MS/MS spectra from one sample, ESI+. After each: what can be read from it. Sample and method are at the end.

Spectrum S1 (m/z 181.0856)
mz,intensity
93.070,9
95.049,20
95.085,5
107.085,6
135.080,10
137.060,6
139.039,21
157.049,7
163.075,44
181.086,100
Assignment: C10H13O3+; most likely C10H12O3 as [M+H]+. No structure assigned. Eluted at 3.0 min.
Peaks:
93.070 C7H9+ (loss of C3H4O3)
95.049 C6H7O+ (loss of C4H6O2)
95.085 C7H11+ (loss of C3H2O3)
107.085 C8H11+ (loss of C2H2O3)
135.080 C9H11O+ (loss of CH2O2)
137.060 C8H9O2+ (loss of C2H4O)
139.039 C7H7O3+ (loss of C3H6)
163.075 C10H11O2+ (loss of H2O)
181.086 C10H13O3+ (precursor)

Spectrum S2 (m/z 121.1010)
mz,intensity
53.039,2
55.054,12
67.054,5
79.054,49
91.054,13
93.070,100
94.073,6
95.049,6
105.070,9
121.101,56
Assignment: Composition C9H13+; not identified further. Eluted at 3.1 min.
Peaks:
55.054 C4H7+ (loss of C5H6)
67.054 C5H7+ (loss of C4H6)
79.054 C6H7+ (loss of C3H6)
91.054 C7H7+ (loss of C2H6)
93.070 C7H9+ (loss of C2H4)
105.070 C8H9+ (loss of CH4)
121.101 C9H13+ (precursor)

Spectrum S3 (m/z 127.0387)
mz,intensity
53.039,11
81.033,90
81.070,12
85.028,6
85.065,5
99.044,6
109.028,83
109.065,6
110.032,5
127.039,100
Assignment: Composition C6H7O3+; not identified further. Eluted at 2.8 min.
Peaks:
53.039 C4H5+ (loss of C2H2O3)
81.033 C5H5O+ (loss of CH2O2)
85.028 C4H5O2+ (loss of C2H2O)
99.044 C5H7O2+ (loss of CO)
109.028 C6H5O2+ (loss of H2O)
127.039 C6H7O3+ (precursor)

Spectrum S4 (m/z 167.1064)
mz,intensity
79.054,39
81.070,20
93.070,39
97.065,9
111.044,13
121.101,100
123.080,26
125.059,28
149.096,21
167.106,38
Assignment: Level 3: related to FA 9:2, with +C (+12.0000 Da). Ion C10H15O2+, neutral C10H14O2. Treat the relationship as a lead only. Eluted at 3.2 min.
Peaks:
79.054 C6H7+ (loss of C4H8O2)
81.070 C6H9+ (loss of C4H6O2)
93.070 C7H9+ (loss of C3H6O2)
97.065 C6H9O+ (loss of C4H6O)
111.044 C6H7O2+ (loss of C4H8)
121.101 C9H13+ (loss of CH2O2)
123.080 C8H11O+ (loss of C2H4O)
125.059 C7H9O2+ (loss of C3H6)
149.096 C10H13O+ (loss of H2O)
167.106 C10H15O2+ (precursor)

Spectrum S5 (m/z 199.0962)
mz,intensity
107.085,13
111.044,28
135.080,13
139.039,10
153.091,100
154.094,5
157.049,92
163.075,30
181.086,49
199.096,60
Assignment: Level 3: related to the [M+H]+ ion of Frequentin, CCCC=CC=CC1CC(O)C(O)C(=O)C1C=O, with -C4H6 (-54.0470 Da). Ion C10H15O4+, neutral C10H14O4. Treat the relationship as a lead only. Eluted at 3.0 min.
Peaks:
107.085 C8H11+ (loss of C2H4O4)
111.044 C6H7O2+ (loss of C4H8O2)
135.080 C9H11O+ (loss of CH2O2 + H2O)
139.039 C7H7O3+ (loss of C3H8O)
153.091 C9H13O2+ (loss of CH2O2)
157.049 C7H9O4+ (loss of C3H6)
163.075 C10H11O2+ (loss of 2 H2O)
181.086 C10H13O3+ (loss of H2O)
199.096 C10H15O4+ (precursor)

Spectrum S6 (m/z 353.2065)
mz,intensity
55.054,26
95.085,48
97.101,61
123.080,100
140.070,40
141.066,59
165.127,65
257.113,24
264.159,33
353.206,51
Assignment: Composition C18H29N2O5+; not identified further. Eluted at 3.1 min.
Peaks:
55.054 C4H7+
95.085 C7H11+
97.101 C7H13+
123.080 C8H11O+
140.070 C7H10NO2+
141.066 C6H9N2O2+
165.127 C11H17O+
257.113 C11H17N2O5+ (loss of C7H12)
264.159 C15H22NO3+ (loss of C3H7NO2)
353.206 C18H29N2O5+ (precursor)

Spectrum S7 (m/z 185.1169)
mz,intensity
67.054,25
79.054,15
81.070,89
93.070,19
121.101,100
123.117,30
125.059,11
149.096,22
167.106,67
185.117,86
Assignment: Composition C10H17O3+; not identified further. Eluted at 2.8 min.
Peaks:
67.054 C5H7+
79.054 C6H7+
81.070 C6H9+
93.070 C7H9+ (loss of C3H8O3)
121.101 C9H13+ (loss of CH2O2 + H2O)
123.117 C9H15+ (loss of CH2O3)
125.059 C7H9O2+ (loss of C3H8O)
149.096 C10H13O+ (loss of 2 H2O)
167.106 C10H15O2+ (loss of H2O)
185.117 C10H17O3+ (precursor)

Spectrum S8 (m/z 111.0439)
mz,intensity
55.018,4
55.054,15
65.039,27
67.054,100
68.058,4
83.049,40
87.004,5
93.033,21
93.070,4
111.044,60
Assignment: Composition C6H7O2+; not identified further. Eluted at 3.1 min.
Peaks:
55.054 C4H7+ (loss of C2O2)
65.039 C5H5+ (loss of CH2O2)
67.054 C5H7+ (loss of CO2)
83.049 C5H7O+ (loss of CO)
93.033 C6H5O+ (loss of H2O)
111.044 C6H7O2+ (precursor)

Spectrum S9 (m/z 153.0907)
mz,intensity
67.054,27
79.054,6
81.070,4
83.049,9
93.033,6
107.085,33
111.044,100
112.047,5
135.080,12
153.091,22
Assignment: Composition C9H13O2+; not identified further. Eluted at 3.1 min.
Peaks:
67.054 C5H7+ (loss of C4H6O2)
79.054 C6H7+ (loss of C3H6O2)
83.049 C5H7O+ (loss of C4H6O)
93.033 C6H5O+ (loss of C3H8O)
107.085 C8H11+ (loss of CH2O2)
111.044 C6H7O2+ (loss of C3H6)
135.080 C9H11O+ (loss of H2O)
153.091 C9H13O2+ (precursor)

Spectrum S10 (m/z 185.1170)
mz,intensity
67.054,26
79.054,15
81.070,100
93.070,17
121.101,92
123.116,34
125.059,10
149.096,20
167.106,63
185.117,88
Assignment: Composition C10H17O3+; not identified further. Eluted at 2.6 min.
Peaks:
67.054 C5H7+
79.054 C6H7+
81.070 C6H9+
93.070 C7H9+ (loss of C3H8O3)
121.101 C9H13+ (loss of CH2O2 + H2O)
123.116 C9H15+ (loss of CH2O3)
125.059 C7H9O2+ (loss of C3H8O)
149.096 C10H13O+ (loss of 2 H2O)
167.106 C10H15O2+ (loss of H2O)
185.117 C10H17O3+ (precursor)

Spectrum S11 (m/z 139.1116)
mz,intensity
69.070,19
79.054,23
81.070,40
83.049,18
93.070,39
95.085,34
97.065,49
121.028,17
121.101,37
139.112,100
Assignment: Composition C9H15O+; not identified further. Eluted at 3.1 min.
Peaks:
69.070 C5H9+ (loss of C4H6O)
79.054 C6H7+ (loss of C3H8O)
81.070 C6H9+ (loss of C3H6O)
83.049 C5H7O+ (loss of C4H8)
93.070 C7H9+ (loss of C2H6O)
95.085 C7H11+ (loss of C2H4O)
97.065 C6H9O+ (loss of C3H6)
121.101 C9H13+ (loss of H2O)
139.112 C9H15O+ (precursor)

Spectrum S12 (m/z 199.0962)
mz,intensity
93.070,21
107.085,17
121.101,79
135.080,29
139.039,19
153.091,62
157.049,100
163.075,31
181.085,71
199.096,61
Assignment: Level 3: related to the [M+H]+ ion of Frequentin, CCCC=CC=CC1CC(O)C(O)C(=O)C1C=O, with -C4H6 (-54.0470 Da). Likely C10H14O4, observed as [M+H]+. The link is tentative. Eluted at 2.8 min.
Peaks:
93.070 C7H9+
107.085 C8H11+ (loss of C2H4O4)
121.101 C9H13+ (loss of CH2O4)
135.080 C9H11O+ (loss of CH2O2 + H2O)
139.039 C7H7O3+ (loss of C3H8O)
153.091 C9H13O2+ (loss of CH2O2)
157.049 C7H9O4+ (loss of C3H6)
163.075 C10H11O2+ (loss of 2 H2O)
181.085 C10H13O3+ (loss of H2O)
199.096 C10H15O4+ (precursor)

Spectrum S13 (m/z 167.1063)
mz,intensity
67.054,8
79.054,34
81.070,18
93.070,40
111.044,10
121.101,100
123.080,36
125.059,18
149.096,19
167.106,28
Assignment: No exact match. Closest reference: FA 9:2 ([M+H]+ 155.1067), shifted by +12.0000 (+C). Ion C10H15O2+, neutral C10H14O2. The formula is firmer than the structure. Eluted at 3.1 min.
Peaks:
67.054 C5H7+
79.054 C6H7+ (loss of C4H8O2)
81.070 C6H9+ (loss of C4H6O2)
93.070 C7H9+ (loss of C3H6O2)
111.044 C6H7O2+ (loss of C4H8)
121.101 C9H13+ (loss of CH2O2)
123.080 C8H11O+ (loss of C2H4O)
125.059 C7H9O2+ (loss of C3H6)
149.096 C10H13O+ (loss of H2O)
167.106 C10H15O2+ (precursor)

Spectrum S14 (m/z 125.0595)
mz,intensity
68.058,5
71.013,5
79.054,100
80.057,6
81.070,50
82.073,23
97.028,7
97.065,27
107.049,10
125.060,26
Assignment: Composition C7H9O2+; not identified further. Eluted at 3.1 min.
Peaks:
71.013 C3H3O2+ (loss of C4H6)
79.054 C6H7+ (loss of CH2O2)
81.070 C6H9+ (loss of CO2)
97.028 C5H5O2+ (loss of C2H4)
97.065 C6H9O+ (loss of CO)
107.049 C7H7O+ (loss of H2O)
125.060 C7H9O2+ (precursor)

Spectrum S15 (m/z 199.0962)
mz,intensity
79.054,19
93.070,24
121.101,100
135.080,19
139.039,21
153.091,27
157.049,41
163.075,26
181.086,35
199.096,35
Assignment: Composition C10H15O4+; not identified further. Eluted at 2.6 min.
Peaks:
79.054 C6H7+
93.070 C7H9+
121.101 C9H13+ (loss of CH2O4)
135.080 C9H11O+ (loss of CH2O2 + H2O)
139.039 C7H7O3+ (loss of C3H8O)
153.091 C9H13O2+ (loss of CH2O2)
157.049 C7H9O4+ (loss of C3H6)
163.075 C10H11O2+ (loss of 2 H2O)
181.086 C10H13O3+ (loss of H2O)
199.096 C10H15O4+ (precursor)

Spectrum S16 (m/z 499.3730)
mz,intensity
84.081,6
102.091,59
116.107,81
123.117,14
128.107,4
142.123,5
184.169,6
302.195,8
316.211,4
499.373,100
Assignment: C27H51N2O6+; most likely C27H50N2O6 as [M+H]+. No structure assigned. Eluted at 2.6 min.
Peaks:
84.081 C5H10N+
102.091 C5H12NO+
116.107 C6H14NO+
123.117 C9H15+
128.107 C7H14NO+
142.123 C8H16NO+
184.169 C11H22NO+
302.195 C15H28NO5+
316.211 C16H30NO5+
499.373 C27H51N2O6+ (precursor)

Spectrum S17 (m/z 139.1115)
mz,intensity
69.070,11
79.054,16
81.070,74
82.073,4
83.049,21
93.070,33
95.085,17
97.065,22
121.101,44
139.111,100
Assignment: Composition C9H15O+; not identified further. Eluted at 2.7 min.
Peaks:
69.070 C5H9+ (loss of C4H6O)
79.054 C6H7+ (loss of C3H8O)
81.070 C6H9+ (loss of C3H6O)
83.049 C5H7O+ (loss of C4H8)
93.070 C7H9+ (loss of C2H6O)
95.085 C7H11+ (loss of C2H4O)
97.065 C6H9O+ (loss of C3H6)
121.101 C9H13+ (loss of H2O)
139.111 C9H15O+ (precursor)

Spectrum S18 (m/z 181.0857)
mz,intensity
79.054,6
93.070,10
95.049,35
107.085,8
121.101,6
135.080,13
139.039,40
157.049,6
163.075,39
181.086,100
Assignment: Composition C10H13O3+; not identified further. Eluted at 3.2 min.
Peaks:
79.054 C6H7+
93.070 C7H9+ (loss of C3H4O3)
95.049 C6H7O+ (loss of C4H6O2)
107.085 C8H11+ (loss of C2H2O3)
135.080 C9H11O+ (loss of CH2O2)
139.039 C7H7O3+ (loss of C3H6)
163.075 C10H11O2+ (loss of H2O)
181.086 C10H13O3+ (precursor)

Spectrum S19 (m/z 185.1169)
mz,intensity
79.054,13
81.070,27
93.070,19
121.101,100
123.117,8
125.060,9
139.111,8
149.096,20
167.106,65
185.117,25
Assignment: Composition C10H17O3+; not identified further. Eluted at 3.0 min.
Peaks:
79.054 C6H7+
81.070 C6H9+
93.070 C7H9+ (loss of C3H8O3)
121.101 C9H13+ (loss of CH2O2 + H2O)
123.117 C9H15+ (loss of CH2O3)
125.060 C7H9O2+ (loss of C3H8O)
139.111 C9H15O+ (loss of CH2O2)
149.096 C10H13O+ (loss of 2 H2O)
167.106 C10H15O2+ (loss of H2O)
185.117 C10H17O3+ (precursor)

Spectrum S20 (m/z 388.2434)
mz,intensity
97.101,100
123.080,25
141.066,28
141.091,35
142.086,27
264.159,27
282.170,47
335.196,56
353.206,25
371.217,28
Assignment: C18H34N3O6+; most likely C18H30N2O6 as [M+NH4]+. No structure assigned. Eluted at 3.2 min.
Peaks:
97.101 C7H13+
123.080 C8H11O+
141.066 C6H9N2O2+
141.091 C8H13O2+
142.086 C7H12NO2+
264.159 C15H22NO3+
282.170 C15H24NO4+
335.196 C18H27N2O4+ (loss of 2 H2O + NH3)
353.206 C18H29N2O5+ (loss of H2O + NH3)
371.217 C18H31N2O6+ (loss of NH3)

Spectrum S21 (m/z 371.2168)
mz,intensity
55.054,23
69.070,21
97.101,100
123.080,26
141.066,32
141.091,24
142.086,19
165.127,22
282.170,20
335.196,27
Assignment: Tentative composition C18H31N2O6+. This ion alone may not settle the call. Eluted at 3.2 min.
Peaks:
55.054 C4H7+
69.070 C5H9+
97.101 C7H13+
123.080 C8H11O+
141.066 C6H9N2O2+
141.091 C8H13O2+
142.086 C7H12NO2+
165.127 C11H17O+
282.170 C15H24NO4+ (loss of C3H7NO2)
335.196 C18H27N2O4+ (loss of 2 H2O)

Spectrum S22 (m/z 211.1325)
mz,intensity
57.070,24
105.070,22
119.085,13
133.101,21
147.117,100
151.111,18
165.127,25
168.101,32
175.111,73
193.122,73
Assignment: Composition C12H19O3+; not identified further. Eluted at 3.0 min.
Peaks:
57.070 C4H9+
105.070 C8H9+
119.085 C9H11+ (loss of C3H8O3)
133.101 C10H13+ (loss of C2H6O3)
147.117 C11H15+ (loss of CH2O2 + H2O)
151.111 C10H15O+ (loss of C2H4O2)
165.127 C11H17O+ (loss of CH2O2)
175.111 C12H15O+ (loss of 2 H2O)
193.122 C12H17O2+ (loss of H2O)

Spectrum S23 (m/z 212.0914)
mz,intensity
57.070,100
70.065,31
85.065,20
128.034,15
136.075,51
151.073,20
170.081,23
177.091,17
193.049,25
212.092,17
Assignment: Composition C10H14NO4+; not identified further. Eluted at 2.5 min.
Peaks:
57.070 C4H9+
70.065 C4H8N+
85.065 C5H9O+
128.034 C5H6NO3+ (loss of C5H8O)
136.075 C8H10NO+ (loss of C2H4O3)
170.081 C8H12NO3+ (loss of C2H2O)
212.092 C10H14NO4+ (precursor)

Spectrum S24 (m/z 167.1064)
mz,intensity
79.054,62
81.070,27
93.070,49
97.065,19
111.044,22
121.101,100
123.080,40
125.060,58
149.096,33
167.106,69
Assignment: Composition C10H15O2+; not identified further. Eluted at 2.7 min.
Peaks:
79.054 C6H7+ (loss of C4H8O2)
81.070 C6H9+ (loss of C4H6O2)
93.070 C7H9+ (loss of C3H6O2)
97.065 C6H9O+ (loss of C4H6O)
111.044 C6H7O2+ (loss of C4H8)
121.101 C9H13+ (loss of CH2O2)
123.080 C8H11O+ (loss of C2H4O)
125.060 C7H9O2+ (loss of C3H6)
149.096 C10H13O+ (loss of H2O)
167.106 C10H15O2+ (precursor)

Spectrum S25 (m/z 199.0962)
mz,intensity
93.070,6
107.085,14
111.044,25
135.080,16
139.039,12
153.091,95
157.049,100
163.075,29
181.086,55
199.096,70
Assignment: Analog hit: Frequentin | CCCC=CC=CC1CC(O)C(O)C(=O)C1C=O | [M+H]+ | delta -54.0470 | -C4H6. Formula C10H14O4, [M+H]+. The formula is firmer than the structure. Eluted at 3.1 min.
Peaks:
93.070 C7H9+
107.085 C8H11+ (loss of C2H4O4)
111.044 C6H7O2+ (loss of C4H8O2)
135.080 C9H11O+ (loss of CH2O2 + H2O)
139.039 C7H7O3+ (loss of C3H8O)
153.091 C9H13O2+ (loss of CH2O2)
157.049 C7H9O4+ (loss of C3H6)
163.075 C10H11O2+ (loss of 2 H2O)
181.086 C10H13O3+ (loss of H2O)
199.096 C10H15O4+ (precursor)

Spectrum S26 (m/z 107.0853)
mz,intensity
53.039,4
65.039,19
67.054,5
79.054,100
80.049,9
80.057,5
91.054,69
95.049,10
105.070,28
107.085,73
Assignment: Composition C8H11+; not identified further. Eluted at 2.9 min.
Peaks:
65.039 C5H5+ (loss of C3H6)
67.054 C5H7+ (loss of C3H4)
79.054 C6H7+ (loss of C2H4)
91.054 C7H7+ (loss of CH4)
107.085 C8H11+ (precursor)

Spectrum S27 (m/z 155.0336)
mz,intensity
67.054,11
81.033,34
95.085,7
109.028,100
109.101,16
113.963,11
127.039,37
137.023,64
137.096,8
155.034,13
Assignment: Composition C7H7O4+; not identified further. Eluted at 2.8 min.
Peaks:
67.054 C5H7+ (loss of C2O4)
81.033 C5H5O+ (loss of C2H2O3)
109.028 C6H5O2+ (loss of CH2O2)
127.039 C6H7O3+ (loss of CO)
137.023 C7H5O3+ (loss of H2O)
155.034 C7H7O4+ (precursor)

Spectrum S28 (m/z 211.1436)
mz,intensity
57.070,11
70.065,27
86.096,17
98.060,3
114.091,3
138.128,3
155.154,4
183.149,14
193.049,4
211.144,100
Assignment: Level 3: C11H18N2O2 | [M+H]+ | Cyclo(proline-leucine) or isomer | CC(C)CC1N=C(O)C2CCCN2C1=O. Eluted at 2.6 min.
Peaks:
70.065 C4H8N+
86.096 C5H12N+
98.060 C5H8NO+
114.091 C6H12NO+ (loss of C5H7NO)
138.128 C9H16N+ (loss of C2H3NO2)
155.154 C9H19N2+ (loss of C2O2)
183.149 C10H19N2O+ (loss of CO)
211.144 C11H19N2O2+ (precursor)

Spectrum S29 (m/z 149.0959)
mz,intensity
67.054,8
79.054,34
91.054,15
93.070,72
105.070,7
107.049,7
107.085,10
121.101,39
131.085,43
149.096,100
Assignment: Composition C10H13O+; not identified further. Eluted at 3.2 min.
Peaks:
67.054 C5H7+ (loss of C5H6O)
79.054 C6H7+ (loss of C4H6O)
91.054 C7H7+ (loss of C3H6O)
93.070 C7H9+ (loss of C3H4O)
105.070 C8H9+ (loss of C2H4O)
107.049 C7H7O+ (loss of C3H6)
107.085 C8H11+ (loss of C2H2O)
121.101 C9H13+ (loss of CO)
131.085 C10H11+ (loss of H2O)
149.096 C10H13O+ (precursor)

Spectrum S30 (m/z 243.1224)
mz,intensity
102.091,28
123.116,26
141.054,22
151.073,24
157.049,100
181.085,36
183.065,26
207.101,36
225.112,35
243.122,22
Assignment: C12H19O5+; most likely C12H18O5 as [M+H]+. No structure assigned. Eluted at 2.8 min.
Peaks:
123.116 C9H15+
141.054 C7H9O3+
157.049 C7H9O4+ (loss of C5H10O)
183.065 C9H11O4+ (loss of C3H8O)
207.101 C12H15O3+ (loss of 2 H2O)
225.112 C12H17O4+ (loss of H2O)
243.122 C12H19O5+ (precursor)

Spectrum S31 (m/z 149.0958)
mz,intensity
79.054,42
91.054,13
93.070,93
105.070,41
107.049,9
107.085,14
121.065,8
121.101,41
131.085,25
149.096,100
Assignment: Composition C10H13O+; not identified further. Eluted at 3.0 min.
Peaks:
79.054 C6H7+ (loss of C4H6O)
91.054 C7H7+ (loss of C3H6O)
93.070 C7H9+ (loss of C3H4O)
105.070 C8H9+ (loss of C2H4O)
107.049 C7H7O+ (loss of C3H6)
107.085 C8H11+ (loss of C2H2O)
121.065 C8H9O+ (loss of C2H4)
121.101 C9H13+ (loss of CO)
131.085 C10H11+ (loss of H2O)
149.096 C10H13O+ (precursor)

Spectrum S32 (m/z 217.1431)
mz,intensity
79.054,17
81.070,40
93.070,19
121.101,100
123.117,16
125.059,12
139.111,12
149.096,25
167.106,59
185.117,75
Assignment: C11H21O4+; most likely C11H20O4 as [M+H]+. No structure assigned. Eluted at 2.6 min.
Peaks:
79.054 C6H7+
81.070 C6H9+
93.070 C7H9+
121.101 C9H13+ (loss of C2H8O4)
123.117 C9H15+ (loss of C2H6O4)
139.111 C9H15O+ (loss of C2H6O3)
149.096 C10H13O+ (loss of CH8O3)
167.106 C10H15O2+ (loss of CH6O2)
185.117 C10H17O3+ (loss of CH4O)

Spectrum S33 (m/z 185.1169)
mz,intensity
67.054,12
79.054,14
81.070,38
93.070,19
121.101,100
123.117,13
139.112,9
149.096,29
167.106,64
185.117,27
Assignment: Composition C10H17O3+; not identified further. Eluted at 3.2 min.
Peaks:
67.054 C5H7+
79.054 C6H7+
81.070 C6H9+
93.070 C7H9+ (loss of C3H8O3)
121.101 C9H13+ (loss of CH2O2 + H2O)
123.117 C9H15+ (loss of CH2O3)
139.112 C9H15O+ (loss of CH2O2)
149.096 C10H13O+ (loss of 2 H2O)
167.106 C10H15O2+ (loss of H2O)
185.117 C10H17O3+ (precursor)

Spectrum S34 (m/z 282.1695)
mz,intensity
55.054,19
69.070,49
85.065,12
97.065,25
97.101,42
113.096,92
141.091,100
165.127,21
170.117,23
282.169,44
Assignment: Composition C15H24NO4+; not identified further. Eluted at 3.2 min.
Peaks:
55.054 C4H7+
69.070 C5H9+
85.065 C5H9O+
97.065 C6H9O+
97.101 C7H13+
113.096 C7H13O+
141.091 C8H13O2+
165.127 C11H17O+
170.117 C9H16NO2+
282.169 C15H24NO4+ (precursor)

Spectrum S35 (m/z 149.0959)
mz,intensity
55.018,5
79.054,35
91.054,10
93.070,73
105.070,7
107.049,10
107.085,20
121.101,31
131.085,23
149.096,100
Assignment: Composition C10H13O+; not identified further. Eluted at 2.7 min.
Peaks:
55.018 C3H3O+ (loss of C7H10)
79.054 C6H7+ (loss of C4H6O)
91.054 C7H7+ (loss of C3H6O)
93.070 C7H9+ (loss of C3H4O)
105.070 C8H9+ (loss of C2H4O)
107.049 C7H7O+ (loss of C3H6)
107.085 C8H11+ (loss of C2H2O)
121.101 C9H13+ (loss of CO)
131.085 C10H11+ (loss of H2O)
149.096 C10H13O+ (precursor)

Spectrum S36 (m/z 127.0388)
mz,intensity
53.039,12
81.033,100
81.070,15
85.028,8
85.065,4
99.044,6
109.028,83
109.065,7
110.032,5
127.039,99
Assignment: Composition C6H7O3+; not identified further. Eluted at 2.6 min.
Peaks:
53.039 C4H5+ (loss of C2H2O3)
81.033 C5H5O+ (loss of CH2O2)
85.028 C4H5O2+ (loss of C2H2O)
99.044 C5H7O2+ (loss of CO)
109.028 C6H5O2+ (loss of H2O)
127.039 C6H7O3+ (precursor)

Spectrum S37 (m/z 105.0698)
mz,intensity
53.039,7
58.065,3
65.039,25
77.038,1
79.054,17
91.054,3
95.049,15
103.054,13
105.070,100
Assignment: Composition C8H9+; not identified further. Eluted at 3.1 min.
Peaks:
53.039 C4H5+ (loss of C4H4)
65.039 C5H5+ (loss of C3H4)
77.038 C6H5+ (loss of C2H4)
79.054 C6H7+ (loss of C2H2)
91.054 C7H7+ (loss of CH2)
105.070 C8H9+ (precursor)

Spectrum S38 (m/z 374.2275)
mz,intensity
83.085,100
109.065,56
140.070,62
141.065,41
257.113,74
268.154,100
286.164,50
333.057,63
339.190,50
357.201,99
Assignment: C17H32N3O6+; most likely C17H28N2O6 as [M+NH4]+. No structure assigned. Eluted at 2.8 min.
Peaks:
83.085 C6H11+
109.065 C7H9O+
140.070 C7H10NO2+
141.065 C6H9N2O2+
257.113 C11H17N2O5+
268.154 C14H22NO4+
286.164 C14H24NO5+ (loss of C3H8N2O)
339.190 C17H27N2O5+ (loss of H2O + NH3)
357.201 C17H29N2O6+ (loss of NH3)

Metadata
Source: Alternaria
Mass spectrometer: Q Exactive
Preparation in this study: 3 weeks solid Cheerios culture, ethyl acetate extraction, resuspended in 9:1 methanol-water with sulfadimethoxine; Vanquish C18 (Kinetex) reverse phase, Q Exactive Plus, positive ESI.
Time: 3 weeks
Method: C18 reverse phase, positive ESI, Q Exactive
Extract: ethyl acetate
Material: fungal culture extract
Study: Chemical and Genetic Fungal Diversity
Accession: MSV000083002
